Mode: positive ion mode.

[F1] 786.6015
125.0007|23  146.9811|39  184.0734|999  185.0774|71  600.5032|14  605.5524|118 [C39H73O4+]  606.5529|31  783.5734|23  784.5790|15  786.6019|105 [C44H85NO8P+ (precursor)]
Result: The ion is C44H85NO8P+. Class: Glycerophospholipids. Estimated probability 0.98. Retention 9.0 min.

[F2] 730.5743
184.0739|999  185.0774|40  265.2506|42  307.2968|62  339.2894|811 [C21H39O3+]  340.2923|181  341.2997|36  392.2940|125  589.5584|76 [C39H73O3+]  590.5548|53
Result: The ion is C41H81NO7P+. Class: Glycerophospholipids. Estimated probability 0.99. Retention 9.4 min.

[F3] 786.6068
184.0729|441  267.2656|46  339.2897|48 [C21H39O3+]  341.3048|93 [C21H41O3+]  352.2866|65 [C21H38NO3+]  603.5333|180 [C39H71O4+]  604.5309|75 [C38H70NO4+]  605.5513|999 [C39H73O4+]  606.5556|283  786.5983|92 [C44H85NO8P+ (precursor)]
Result: The ion is C44H85NO8P+. Class: Glycerophospholipids. Estimated probability 0.98. Retention 6.4 min.

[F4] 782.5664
86.0980|53  125.0018|35  146.9811|125  184.0732|999  185.0738|31  577.5192|43  599.5042|63  723.4977|85 [C39H73NaO8P+]  724.4997|41  782.5694|107 [C42H82NNaO8P+ (precursor)]
Result: The ion is C42H82NNaO8P+. Class: Glycerophospholipids. Estimated probability 0.97. Retention 7.5 min.

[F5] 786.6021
184.0737|628  185.0718|43  265.2534|48 [C18H33O+]  339.2919|62  341.3044|60 [C21H41O3+]  352.2878|60  603.5353|120 [C39H71O4+]  605.5524|999 [C39H73O4+]  606.5555|280  786.6019|71 [C44H85NO8P+ (precursor)]
Result: Lipid: PC 36:2 (C44H84NO8P, [M+H]+). Retention 6.5 min.

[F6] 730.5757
135.1172|49 [C10H15+]  184.0733|184  294.3149|60 [C20H40N+]  307.2995|104 [C21H39O+]  308.2978|57  339.2898|999 [C21H39O3+]  340.2932|245  392.2915|143 [C20H43NO4P+]  393.2958|39  589.5555|76 [C39H73O3+]
Result: The ion is C41H81NO7P+. Estimated probability 0.99. Retention 9.7 min.

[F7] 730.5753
125.0002|43 [C2H6O4P+]  184.0729|999  185.0763|39  307.3015|49 [C21H39O+]  339.2891|552 [C21H39O3+]  340.2931|132  392.2918|81 [C20H43NO4P+]  393.2927|25  589.5538|43 [C39H73O3+]  590.5519|26
Result: The ion is C41H81NO7P+. Class: Glycerophospholipids. Estimated probability 0.91. Retention 9.4 min.

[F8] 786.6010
125.0008|27  146.9822|35  184.0737|999  185.0758|60  600.5035|14  605.5513|122 [C39H73O4+]  606.5535|31  733.5159|14  783.5707|30  786.6018|102 [C44H85NO8P+ (precursor)]
Result: The ion is C44H85NO8P+. Class: Glycerophospholipids. Estimated probability 0.98. Retention 9.0 min.

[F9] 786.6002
184.0735|479  265.2545|82  267.2681|61 [C18H35O+]  341.3043|77 [C21H41O3+]  352.2838|81 [C21H38NO3+]  603.5362|187 [C39H71O4+]  604.5424|67  605.5507|999 [C39H73O4+]  606.5524|275  786.5967|49 [C44H85NO8P+ (precursor)]
Result: The ion is C44H85NO8P+. Class: Glycerophospholipids. Estimated probability 0.98. Retention 6.1 min.

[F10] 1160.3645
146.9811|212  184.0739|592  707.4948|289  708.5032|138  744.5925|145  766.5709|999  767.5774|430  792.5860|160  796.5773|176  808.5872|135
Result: No confident match or formula. Retention 9.2 min.

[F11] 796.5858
146.9818|397  184.0737|999  353.3049|115 [C22H41O3+]  591.5404|121 [C41H69NO+•]  613.5146|201  614.5231|114  737.5120|204 [C42H74O8P+]  738.5129|114  739.5224|96  796.5840|384 [C45H83NO8P+ (precursor)]
Result: The ion is C45H83NO8P+. Class: Glycerophospholipids. Estimated probability 0.98. Retention 8.2 min.

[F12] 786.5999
184.0728|338  185.0768|38  265.2507|38  341.3076|88  352.2874|69  354.2973|39  603.5367|172 [C39H71O4+]  605.5491|999 [C39H73O4+]  606.5551|312  786.5940|57 [C44H85NO8P+ (precursor)]
Result: The ion is C44H85NO8P+. Estimated probability 0.98. Retention 6.2 min.

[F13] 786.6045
155.0166|31  184.0732|589  265.2552|60  267.2693|72 [C18H35O+]  339.2906|94 [C21H39O3+]  352.2840|72 [C21H38NO3+]  603.5368|161 [C39H71O4+]  605.5496|999 [C39H73O4+]  606.5527|272  786.5974|40 [C44H85NO8P+ (precursor)]
Result: phosphatidylcholine; PC 36:2; C44H84NO8P; [M+H]+. Sum composition; the individual chains are not resolved. Retention 6.4 min.

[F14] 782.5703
146.9816|168  184.0736|999  185.0777|61  577.5205|49 [C37H69O4+]  599.4985|78  721.5157|89 [C40H75NaO7P+]  722.5143|40  723.4932|94 [C39H73NaO8P+]  780.5884|73  782.5674|151 [C42H82NNaO8P+ (precursor)]
Result: The ion is C42H82NNaO8P+. Class: Glycerophospholipids. Estimated probability 0.97. Retention 9.4 min.

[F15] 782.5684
146.9818|139  184.0733|999  185.0773|42  577.5228|43  599.5003|65  600.5047|34  721.5162|42 [C40H75NaO7P+]  723.4944|80 [C39H73NaO8P+]  780.5881|35  782.5700|133 [C42H82NNaO8P+ (precursor)]
Result: The ion is C42H82NNaO8P+. Class: Glycerophospholipids. Estimated probability 0.97. Retention 8.9 min.

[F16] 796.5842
146.9820|575  184.0735|999  353.3040|143 [C22H41O3+]  613.5168|269 [C40H69O4+]  734.5186|145  737.5090|278 [C42H74O8P+]  738.5111|139  739.5255|192 [C42H76O8P+]  793.5919|172  796.5851|513 [C45H83NO8P+ (precursor)]
Result: Tentative composition C45H83NO8P+. Retention 8.8 min.

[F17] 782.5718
146.9820|193  184.0739|999  185.0763|54  577.5206|39  599.4999|80 [C37H68NaO4+]  600.5053|41  721.5135|75 [C40H75NaO7P+]  723.4921|81 [C39H73NaO8P+]  780.5871|67  782.5699|119 [C42H82NNaO8P+ (precursor)]
Result: The ion is C42H82NNaO8P+. Class: Glycerophospholipids. Estimated probability 0.97. Retention 9.4 min.

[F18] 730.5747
184.0736|358  265.2531|39  294.3174|52 [C20H40N+]  307.2997|103 [C21H39O+]  308.2979|70  339.2901|999 [C21H39O3+]  340.2928|205  392.2929|111  589.5592|88  590.5593|37
Result: The ion is C41H81NO7P+. Class: Glycerophospholipids. Estimated probability 0.99. Retention 9.5 min.

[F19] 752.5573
120.9675|68  146.9825|69  164.0092|165 [C2H8NNaO4P+]  184.0729|999  185.0768|135  589.5561|87  709.5153|209 [C39H75NaO7P+]  710.5215|90  749.5865|77  752.5565|197 [C41H80NNaO7P+ (precursor)]
Result: The ion is C41H80NNaO7P+. Class: Glycerophospholipids. This ion alone may not settle the call. Estimated probability 0.96. Retention 9.6 min.

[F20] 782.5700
146.9822|467  184.0738|999  577.5182|66  599.5025|188  721.5099|119  723.4952|217 [C39H73NaO8P+]  724.4954|124  779.5804|80  780.5863|132  782.5678|304 [C42H82NNaO8P+ (precursor)]
Result: The ion is C42H82NNaO8P+. Class: Glycerophospholipids. Estimated probability 0.97. Retention 9.9 min.

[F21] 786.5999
184.0728|537  185.0750|44  267.2706|42  339.2895|51 [C21H39O3+]  341.3118|39  352.2854|97 [C21H38NO3+]  603.5374|170  605.5509|999 [C39H73O4+]  606.5511|300  786.6002|59 [C44H85NO8P+ (precursor)]
Result: Lipid: PC 36:2 (C44H84NO8P, [M+H]+). Retention 6.2 min.

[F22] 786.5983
125.0007|42 [C2H6O4P+]  146.9822|37  184.0733|999  185.0770|80  341.3020|35  352.2850|36  603.5327|62 [C39H71O4+]  605.5507|476 [C39H73O4+]  606.5566|120  786.6019|89 [C44H85NO8P+ (precursor)]
Result: The ion is C44H85NO8P+. Class: Glycerophospholipids. Estimated probability 0.98. Retention 7.4 min.

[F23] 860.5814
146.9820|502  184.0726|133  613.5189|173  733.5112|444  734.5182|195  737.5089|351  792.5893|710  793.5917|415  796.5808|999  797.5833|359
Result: Not annotated. Retention 10.0 min.

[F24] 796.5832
146.9817|311  184.0734|999  591.5353|123 [C38H71O4+]  592.5376|90  613.5164|180 [C40H69O4+]  737.5136|281 [C42H74O8P+]  738.5103|158 [C41H73NO8P+]  739.5333|101  794.6014|110  796.5845|463 [C45H83NO8P+ (precursor)]
Result: Tentative composition C45H83NO8P+. Retention 7.7 min.

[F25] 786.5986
184.0725|404  185.0764|43  265.2480|43  267.2654|44  339.2865|43  603.5345|88 [C39H71O4+]  604.5440|87  605.5513|999 [C39H73O4+]  606.5541|226  786.6050|50 [C44H85NO8P+ (precursor)]
Result: The ion is C44H85NO8P+. Class: Glycerophospholipids. Estimated probability 0.98. Retention 6.3 min.

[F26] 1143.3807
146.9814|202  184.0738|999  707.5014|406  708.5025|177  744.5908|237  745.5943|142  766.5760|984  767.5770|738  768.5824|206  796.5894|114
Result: Unknown. Retention 9.2 min.

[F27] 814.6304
146.9800|61  184.0729|999  185.0745|78  207.9986|632  605.5432|149  627.5318|74  629.5515|89 [C41H73O4+]  631.5669|111 [C41H75O4+]  812.5438|135  812.6158|113
Result: Likely formula C46H88NO8P ([M+H]+, ion C46H89NO8P+). Estimated probability 0.92. Retention 7.5 min.

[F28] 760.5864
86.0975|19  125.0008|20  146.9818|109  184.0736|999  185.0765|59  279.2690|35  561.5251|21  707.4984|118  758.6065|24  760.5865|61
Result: Likely formula C42H82NO8P ([M+H]+, ion C42H83NO8P+). Class: Glycerophospholipids. Estimated probability 0.91. Retention 9.4 min.

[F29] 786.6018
124.9996|33  184.0733|999  185.0780|72  341.3044|26  603.5327|50 [C39H71O4+]  604.5344|33  605.5512|451 [C39H73O4+]  606.5525|135  783.5717|42  786.6042|79 [C44H85NO8P+ (precursor)]
Result: The ion is C44H85NO8P+. Class: Glycerophospholipids. Estimated probability 0.98. Retention 7.4 min.

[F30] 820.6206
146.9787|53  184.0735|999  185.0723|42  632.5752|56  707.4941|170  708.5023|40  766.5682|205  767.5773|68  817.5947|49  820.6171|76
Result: No annotation. Retention 8.1 min.

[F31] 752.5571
120.9663|124  164.0091|210 [C2H8NNaO4P+]  184.0742|999  185.0748|83  307.2981|96  441.2380|104 [C21H39NaO6P+]  589.5573|105 [C39H73O3+]  709.5146|337 [C39H75NaO7P+]  710.5206|167  752.5582|404 [C41H80NNaO7P+ (precursor)]
Result: The ion is C41H80NNaO7P+. Class: Glycerophospholipids. This ion alone may not settle the call. Estimated probability 0.97. Retention 9.7 min.

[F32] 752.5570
164.0091|136 [C2H8NNaO4P+]  184.0731|999  185.0766|112  307.3025|76  363.2878|46  589.5563|47  695.5021|51  709.5130|122 [C39H75NaO7P+]  710.5164|139  752.5605|231 [C41H80NNaO7P+ (precursor)]
Result: The ion is C41H80NNaO7P+. Class: Glycerophospholipids. This ion alone may not settle the call. Estimated probability 0.97. Retention 9.6 min.

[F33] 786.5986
184.0738|599  185.0753|42  265.2525|54 [C18H33O+]  339.2913|62 [C21H39O3+]  341.3049|58 [C21H41O3+]  352.2833|71 [C21H38NO3+]  603.5306|103  605.5502|999 [C39H73O4+]  606.5544|292  786.6036|56 [C44H85NO8P+ (precursor)]
Result: The ion is C44H85NO8P+. Class: Glycerophospholipids. Estimated probability 0.98. Retention 6.7 min.

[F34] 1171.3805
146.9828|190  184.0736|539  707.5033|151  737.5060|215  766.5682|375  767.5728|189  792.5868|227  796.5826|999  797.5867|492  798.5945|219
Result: Unknown. Retention 9.9 min.

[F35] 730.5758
135.1167|39  184.0735|529  265.2527|46 [C18H33O+]  294.3169|41 [C20H40N+]  307.2998|119 [C21H39O+]  308.2977|49  339.2897|999 [C21H39O3+]  340.2938|249  392.2924|155 [C20H43NO4P+]  589.5535|83 [C39H73O3+]
Result: The ion is C41H81NO7P+. Class: Glycerophospholipids. Estimated probability 0.99. Retention 9.5 min.

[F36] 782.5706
146.9815|109  184.0738|999  577.5103|55  599.5028|106  723.4925|105 [C39H73NaO8P+]  782.5641|126 [C42H82NNaO8P+ (precursor)]
Result: The ion is C42H82NNaO8P+. Class: Glycerophospholipids. Estimated probability 0.97. Retention 6.9 min.

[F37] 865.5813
97.1027|65  146.9804|118  184.0758|54  605.5499|999 [C39H73O4+]  606.5528|419  607.5544|92  707.5026|101  766.5685|78  796.5869|58  808.5818|64
Result: Likely formula C45H85O13P ([M+H]+, ion C45H86O13P+). Class: Glycerophospholipids. Estimated probability 0.96. Retention 7.7 min.

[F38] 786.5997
95.0868|56  184.0735|867  185.0757|64  265.2533|82 [C18H33O+]  267.2655|54  341.3035|65 [C21H41O3+]  603.5341|103 [C39H71O4+]  605.5510|999 [C39H73O4+]  606.5541|346  786.6014|100 [C44H85NO8P+ (precursor)]
Result: The ion is C44H85NO8P+. Estimated probability 0.98. Retention 7.0 min.

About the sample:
Acquired on: maXis
Run type: blank
Method: C18 RP-UHPLC, positive ESI, maXis Impact
Dataset: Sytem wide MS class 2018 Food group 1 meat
Keywords: meat, food, GFOP
Accession: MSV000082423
